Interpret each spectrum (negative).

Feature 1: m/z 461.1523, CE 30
101.0238 (61, C4H5O3-), 113.0240 (54, C5H5O3-), 119.0350 (26, C4H7O4-), 125.0246 (43, C6H5O3-), 143.0353 (18, C6H7O4-), 161.0452 (32, C6H9O5-), 179.0578 (36), 221.0666 (37, C8H13O7-), 235.0823 (22, C9H15O7-), 253.0902 (24), 415.1463 (100, C15H27O13- (loss of CH2O2))
ID: Ion formula C16H29O15-; adduct and structure open. Class: Glycerolipids. Estimated probability 1.00. RT = 0.6 min

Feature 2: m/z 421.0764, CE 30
191.0559 (100, C7H11O6-)
ID: Ion formula C17H18NaO11-; adduct and structure open. Class: Cinnamic acids and derivatives. Another ion of the same compound would help confirm this. Estimated probability 0.93. RT = 0.6 min

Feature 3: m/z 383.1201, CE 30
191.0560 (100, C7H11O6-)
ID: Ion formula C14H23O12-; adduct and structure open. Estimated probability 0.99. RT = 0.6 min

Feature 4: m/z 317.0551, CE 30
125.0240 (16, C6H5O3-), 134.9761 (38, C3H3O4S-), 148.9912 (54, C4H5O4S-), 152.9864 (21, C3H5O5S-), 164.9860 (83, C4H5O5S-), 225.0079 (68, C6H9O7S- (loss of C3H8O3)), 317.0546 (100, precursor)
ID: Tentative composition C9H17O10S-. Estimated probability 0.73. RT = 0.7 min

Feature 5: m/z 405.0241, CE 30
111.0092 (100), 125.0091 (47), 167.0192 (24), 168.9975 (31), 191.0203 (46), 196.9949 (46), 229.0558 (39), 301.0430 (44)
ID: Not annotated. RT = 0.8 min

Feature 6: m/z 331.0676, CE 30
124.0152 (24), 125.0237 (69, C6H5O3-), 149.9954 (60), 168.0061 (100, C7H4O5-•)
ID: Likely formula C13H16O10 ([M-H]-, ion C13H15O10-). Estimated probability 0.96. RT = 1.0 min

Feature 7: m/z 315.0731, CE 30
108.0218 (100, C6H4O2-•), 109.0293 (82, C6H5O2-), 151.0108 (13), 152.0108 (65, C7H4O4-•), 153.0195 (60, C7H5O4-)
ID: Likely formula C13H16O9 ([M-H]-, ion C13H15O9-). Class: Organooxygen compounds. Estimated probability 1.00. RT = 1.1 min.
Chance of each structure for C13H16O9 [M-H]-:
- gentisic acid 5-O-beta-glucoside, O=C(O)c1cc(OC2OC(CO)C(O)C(O)C2O)ccc1O (15%)
- Protocatechuic acid 4-O-beta-glucoside, O=C(O)c1ccc(OC2OC(CO)C(O)C(O)C2O)c(O)c1 (4%)
- 2,3-dihydroxybenzoic acid 3-O-glucoside, O=C(O)c1cccc(OC2OC(CO)C(O)C(O)C2O)c1O (3%)
- 2,5-dihydroxybenzoic acid 2-O-glucoside, O=C(O)c1cc(O)ccc1OC1OC(CO)C(O)C(O)C1O (3%)
- not listed (75%)

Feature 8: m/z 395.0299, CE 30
108.0212 (21, C6H4O2-•), 109.0296 (24, C6H5O2-), 153.0195 (100, C7H5O4-), 241.0030 (52, C6H9O8S-)
ID: Ion formula C13H15O12S-; adduct and structure open. Estimated probability 0.99. RT = 1.1 min

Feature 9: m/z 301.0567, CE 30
123.0089 (13), 124.0158 (38, C6H4O3-•), 125.0241 (54, C6H5O3-), 149.9960 (67), 168.0060 (100, C7H4O5-•), 169.0144 (11, C7H5O5-), 283.0448 (7, C12H11O8- (loss of H2O)), 301.0569 (6, precursor)
ID: Likely formula C12H14O9 ([M-H]-, ion C12H13O9-). Estimated probability 0.99. RT = 1.2 min

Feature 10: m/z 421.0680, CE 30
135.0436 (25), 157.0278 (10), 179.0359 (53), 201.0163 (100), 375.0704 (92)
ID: No annotation. RT = 1.4 min

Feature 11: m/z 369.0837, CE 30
101.0251 (7, C4H5O3-), 109.0296 (20, C6H5O2-), 127.0402 (14, C6H7O3-), 129.0193 (28), 135.0445 (67, C8H7O2-), 179.0343 (15, C9H7O4-), 189.0404 (13, C7H9O6-), 207.0511 (100, C7H11O7-)
ID: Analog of Chlorogenic Acid (O=C(C=Cc1ccc(O)c(O)c1)OC1CC(O)(C(=O)O)CC(O)C1O); mass difference +15.9949, +O. That gives C16H18O10 ([M-H]-). The scaffold is a hypothesis. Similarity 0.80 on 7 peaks. RT = 1.5 min

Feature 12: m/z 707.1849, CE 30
179.0349 (24, C9H7O4-), 191.0558 (49, C7H11O6-), 353.0878 (100, C16H17O9-)
ID: Ion formula C32H35O18-; adduct and structure open. Estimated probability 1.00. RT = 1.5 min

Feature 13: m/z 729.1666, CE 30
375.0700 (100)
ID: Ion formula C32H34NaO18-; adduct and structure open. Another ion of the same compound would help confirm this. Estimated probability 0.98. RT = 1.5 min

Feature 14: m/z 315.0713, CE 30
107.0158 (14), 125.0219 (15), 151.0038 (28), 153.0195 (100, C7H5O4-), 226.0622 (9)
ID: Likely formula C13H16O9 ([M-H]-, ion C13H15O9-). Class: Organooxygen compounds. Estimated probability 0.97. RT = 1.8 min.
Chance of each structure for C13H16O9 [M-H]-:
- O=Cc1c(O)cc(O)cc1OC1OC(CO)C(O)C(O)C1O (in silico) (7%)
- Protocatechuic acid 4-O-beta-glucoside, O=C(O)c1ccc(OC2OC(CO)C(O)C(O)C2O)c(O)c1 (3%)
- 2,3-dihydroxybenzoic acid 3-O-glucoside, O=C(O)c1cccc(OC2OC(CO)C(O)C(O)C2O)c1O (3%)
- not listed (87%)

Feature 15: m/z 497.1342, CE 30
109.0294 (7, C6H5O2-), 137.0236 (21, C7H5O3-), 179.0354 (20, C9H7O4-), 203.0712 (6, C12H11O3-), 205.0512 (7, C11H9O4-), 209.0426 (8), 239.0561 (13, C11H11O6-), 245.0816 (29, C14H13O4-), 289.0721 (100, C15H13O6-), 341.0898 (30), 451.1265 (12, C21H23O11- (loss of CH2O2))
ID: Ion formula C22H25O13-; adduct and structure open. Class: Flavonoids. Estimated probability 1.00. RT = 1.8 min

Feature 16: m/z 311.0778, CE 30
109.0304 (6), 111.0090 (5, C5H3O3-), 111.0452 (9, C6H7O2-), 137.0240 (53, C7H5O3-), 155.0347 (7, C7H7O4-), 173.0456 (100, C7H9O5-)
ID: Ion formula C14H15O8-; adduct and structure open. Class: Organooxygen compounds. Estimated probability 1.00. RT = 1.9 min

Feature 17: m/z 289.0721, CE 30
109.0292 (100, C6H5O2-), 120.0246 (5), 121.0304 (28), 123.0449 (42, C7H7O2-), 125.0242 (28, C6H5O3-), 135.0454 (7, C8H7O2-), 137.0240 (23, C7H5O3-), 139.0401 (9, C7H7O3-), 149.0245 (11, C8H5O3-), 151.0401 (23, C8H7O3-), 159.0448 (15, C10H7O2-), 161.0234 (8, C9H5O3-), 161.0603 (18, C10H9O2-), 164.0121 (16), 165.0201 (9), 173.0622 (6), 175.0407 (6, C10H7O3-), 187.0386 (12), 188.0477 (11, C11H8O3-•), 202.0669 (6), 203.0710 (33, C12H11O3- (loss of C3H2O3)), 221.0824 (12)
ID: Tentative: epicatechin (C15H14O6, [M-H]-), Oc1cc(O)c2c(c1)OC(c1ccc(O)c(O)c1)C(O)C2, or a close isomer. The spectrum does not separate it from 3`,4,4`,5,7-Pentahydroxyflavan (Oc1cc(O)c2c(c1)OC(c1ccc(O)c(O)c1)CC2O). Belongs to Phenylpropanoids and polyketides > Flavonoids. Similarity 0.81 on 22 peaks. RT = 2.0 min

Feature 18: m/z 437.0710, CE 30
135.0440 (22, C8H7O2-), 161.0239 (21, C9H5O3-), 179.0353 (25, C9H7O4-), 201.0168 (38, C9H6NaO4-), 207.0519 (15, C7H11O7-), 297.3112 (4), 391.0639 (100, C16H16NaO10- (loss of CH2O2))
ID: Ion formula C17H18NaO12-; adduct and structure open. Another ion of the same compound would help confirm this. Estimated probability 0.98. RT = 2.3 min

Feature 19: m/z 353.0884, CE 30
111.0446 (6, C6H7O2-), 134.0358 (5), 135.0448 (100, C8H7O2-), 137.0241 (5, C7H5O3-), 155.0342 (6, C7H7O4-), 161.0237 (6, C9H5O3-), 173.0452 (66, C7H9O5-), 179.0352 (55, C9H7O4-), 191.0558 (78, C7H11O6-)
ID: Ion formula C16H17O9-; adduct and structure open. Class: Cinnamic acids and derivatives. Estimated probability 1.00. RT = 2.3 min

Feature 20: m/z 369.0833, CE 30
109.0291 (5, C6H5O2-), 129.0195 (5, C5H5O4-), 207.0510 (100, C7H11O7-)
ID: Likely formula C16H18O10 ([M-H]-, ion C16H17O10-). Estimated probability 0.99. RT = 2.4 min.
Chance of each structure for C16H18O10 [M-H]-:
- O=C(C=Cc1ccc(O)c(O)c1)OC1CC(O)(C(=O)O)C(O)C(O)C1O (13%)
- O=C(C=Cc1ccc(O)c(O)c1)OC1C(O)C(O)CC(O)(C(=O)O)C1O (in silico) (6%)
- not listed (81%)

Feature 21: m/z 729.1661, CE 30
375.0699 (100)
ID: Ion formula C32H34NaO18-; adduct and structure open. Another ion of the same compound would help confirm this. Estimated probability 0.98. RT = 3.1 min

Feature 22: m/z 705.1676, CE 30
109.0282 (18), 133.0289 (22, C8H5O2-), 173.0450 (100, C7H9O5-), 177.0189 (42, C9H5O4-), 179.0340 (18, C9H7O4-), 191.0557 (56, C7H11O6-), 215.0560 (50, C9H11O6-), 307.0843 (15), 321.0423 (9), 351.0725 (86, C16H15O9-), 353.0884 (26, C16H17O9-), 513.1016 (6, C25H21O12-)
ID: Ion formula C32H33O18-; adduct and structure open. Class: Organooxygen compounds. Estimated probability 0.98. RT = 3.2 min

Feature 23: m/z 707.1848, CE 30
173.0453 (28, C7H9O5-), 179.0347 (20, C9H7O4-), 191.0560 (100, C7H11O6-), 353.0881 (60, C16H17O9-)
ID: Ion formula C32H35O18-; adduct and structure open. Estimated probability 1.00. RT = 3.2 min

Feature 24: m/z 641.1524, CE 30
173.0240 (22), 191.0558 (100, C7H11O6-), 199.0399 (58, C12H7O3-), 363.0903 (34), 405.0974 (55, C23H17O7-), 423.1103 (51, C23H19O8-), 449.0890 (73, C24H17O9-)
ID: Likely formula C31H30O15 ([M-H]-, ion C31H29O15-). Estimated probability 0.91. RT = 3.3 min

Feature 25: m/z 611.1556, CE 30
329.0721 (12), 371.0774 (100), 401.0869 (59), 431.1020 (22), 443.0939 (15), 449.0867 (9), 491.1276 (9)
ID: Unassigned. RT = 3.4 min

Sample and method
Organism or sample type: Ipomoea batatas
MS platform: Shimadzu LCMS-9030
Strain: Bellevue
Material: leaves
Method: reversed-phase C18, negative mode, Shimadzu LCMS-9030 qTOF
Extract: 80% methanol
Sample metadata: sample source: leaves Biological Replication
Dataset: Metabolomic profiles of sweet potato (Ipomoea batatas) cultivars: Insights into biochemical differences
